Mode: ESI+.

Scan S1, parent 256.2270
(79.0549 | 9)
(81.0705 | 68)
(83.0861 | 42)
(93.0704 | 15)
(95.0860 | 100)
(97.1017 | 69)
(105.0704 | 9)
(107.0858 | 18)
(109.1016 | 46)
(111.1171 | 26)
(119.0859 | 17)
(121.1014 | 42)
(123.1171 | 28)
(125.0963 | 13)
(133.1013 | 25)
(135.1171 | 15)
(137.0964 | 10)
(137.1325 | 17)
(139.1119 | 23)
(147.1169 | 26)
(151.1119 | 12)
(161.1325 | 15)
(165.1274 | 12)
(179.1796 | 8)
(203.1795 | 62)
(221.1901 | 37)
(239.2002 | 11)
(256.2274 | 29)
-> Composition C15H30NO2+; not identified further. tR 609 s.
Annotated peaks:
256.2274 precursor
221.1901 C15H25O+ (H2O + NH3 lost)
203.1795 C15H23+ (2 H2O + NH3 lost)
179.1796 C13H23+ (C2H7NO2 lost)
161.1325 C12H17+ (C3H13NO2 lost)
139.1119 C9H15O+
137.1325 C10H17+
137.0964 C9H13O+
135.1171 C10H15+
133.1013 C10H13+
125.0963 C8H13O+
123.1171 C9H15+
121.1014 C9H13+
119.0859 C9H11+
111.1171 C8H15+
109.1016 C8H13+
107.0858 C8H11+
105.0704 C8H9+
97.1017 C7H13+
95.0860 C7H11+
93.0704 C7H9+
83.0861 C6H11+
81.0705 C6H9+
79.0549 C6H7+

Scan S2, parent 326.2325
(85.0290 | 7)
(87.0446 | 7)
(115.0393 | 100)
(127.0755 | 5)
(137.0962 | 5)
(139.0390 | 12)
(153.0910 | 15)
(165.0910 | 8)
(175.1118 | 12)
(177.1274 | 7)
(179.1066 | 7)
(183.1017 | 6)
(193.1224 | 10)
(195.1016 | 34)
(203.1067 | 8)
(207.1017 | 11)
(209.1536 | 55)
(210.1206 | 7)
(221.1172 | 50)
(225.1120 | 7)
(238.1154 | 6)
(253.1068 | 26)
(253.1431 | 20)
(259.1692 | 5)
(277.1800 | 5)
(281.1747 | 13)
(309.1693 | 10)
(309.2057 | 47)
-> Composition C18H32NO4+; not identified further. tR 613 s.
Annotated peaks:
309.2057 C18H29O4+ (NH3 lost)
281.1747 C16H25O4+ (C2H7N lost)
277.1800 C17H25O3+ (CH7NO lost)
259.1692 C17H23O2+ (CH9NO2 lost)
253.1431 C14H21O4+ (C4H11N lost)
225.1120 C12H17O4+
209.1536 C13H21O2+
195.1016 C11H15O3+
193.1224 C12H17O2+
183.1017 C10H15O3+
179.1066 C11H15O2+
177.1274 C12H17O+
175.1118 C12H15O+
165.0910 C10H13O2+
153.0910 C9H13O2+
139.0390 C7H7O3+
137.0962 C9H13O+
127.0755 C7H11O2+
115.0393 C5H7O3+
87.0446 C4H7O2+
85.0290 C4H5O2+

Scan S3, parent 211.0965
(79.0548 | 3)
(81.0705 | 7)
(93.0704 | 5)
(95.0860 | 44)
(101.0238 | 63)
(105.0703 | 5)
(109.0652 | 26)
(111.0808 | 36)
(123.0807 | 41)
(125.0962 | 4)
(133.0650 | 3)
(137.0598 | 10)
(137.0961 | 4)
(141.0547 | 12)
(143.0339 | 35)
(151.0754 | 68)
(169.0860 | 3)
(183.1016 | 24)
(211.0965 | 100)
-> Composition C11H15O4+; not identified further. tR 619 s.
Annotated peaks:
211.0965 precursor
183.1016 C10H15O3+ (CO lost)
169.0860 C9H13O3+ (C2H2O lost)
151.0754 C9H11O2+ (C2H4O2 lost)
143.0339 C6H7O4+ (C5H8 lost)
141.0547 C7H9O3+ (C4H6O lost)
137.0961 C9H13O+ (C2H2O3 lost)
137.0598 C8H9O2+ (C3H6O2 lost)
133.0650 C9H9O+ (C2H6O3 lost)
125.0962 C8H13O+ (C3H2O3 lost)
123.0807 C8H11O+ (C3H4O3 lost)
111.0808 C7H11O+
109.0652 C7H9O+
105.0703 C8H9+
101.0238 C4H5O3+
95.0860 C7H11+
93.0704 C7H9+
81.0705 C6H9+
79.0548 C6H7+

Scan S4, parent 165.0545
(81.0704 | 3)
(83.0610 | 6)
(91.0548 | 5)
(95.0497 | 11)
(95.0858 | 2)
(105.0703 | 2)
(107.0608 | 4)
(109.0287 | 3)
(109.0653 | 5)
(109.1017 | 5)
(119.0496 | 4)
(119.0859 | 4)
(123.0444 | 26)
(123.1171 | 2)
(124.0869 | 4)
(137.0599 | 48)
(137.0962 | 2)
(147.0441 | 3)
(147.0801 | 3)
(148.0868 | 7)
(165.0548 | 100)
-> Composition C9H9O3+; not identified further. tR 622 s.
Annotated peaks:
165.0548 precursor
147.0441 C9H7O2+ (H2O lost)
137.0599 C8H9O2+ (CO lost)
123.0444 C7H7O2+ (C2H2O lost)
119.0496 C8H7O+ (CH2O2 lost)
109.0653 C7H9O+ (C2O2 lost)
109.0287 C6H5O2+ (C3H4O lost)
95.0497 C6H7O+ (C3H2O2 lost)
91.0548 C7H7+ (C2H2O3 lost)
81.0704 C6H9+ (C3O3 lost)

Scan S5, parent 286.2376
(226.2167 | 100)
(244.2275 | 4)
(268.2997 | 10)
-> C16H32NO3+; most likely C16H31NO3 as [M+H]+. No structure assigned. tR 623 s.
Annotated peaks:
244.2275 C14H30NO2+ (C2H2O lost)
226.2167 C14H28NO+ (C2H4O2 lost)

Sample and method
Source given for the study: environmental samples
MS platform: Q Exactive
Preparation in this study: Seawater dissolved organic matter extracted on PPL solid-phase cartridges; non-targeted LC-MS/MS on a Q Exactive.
Extract: PPL solid-phase extraction
Setting: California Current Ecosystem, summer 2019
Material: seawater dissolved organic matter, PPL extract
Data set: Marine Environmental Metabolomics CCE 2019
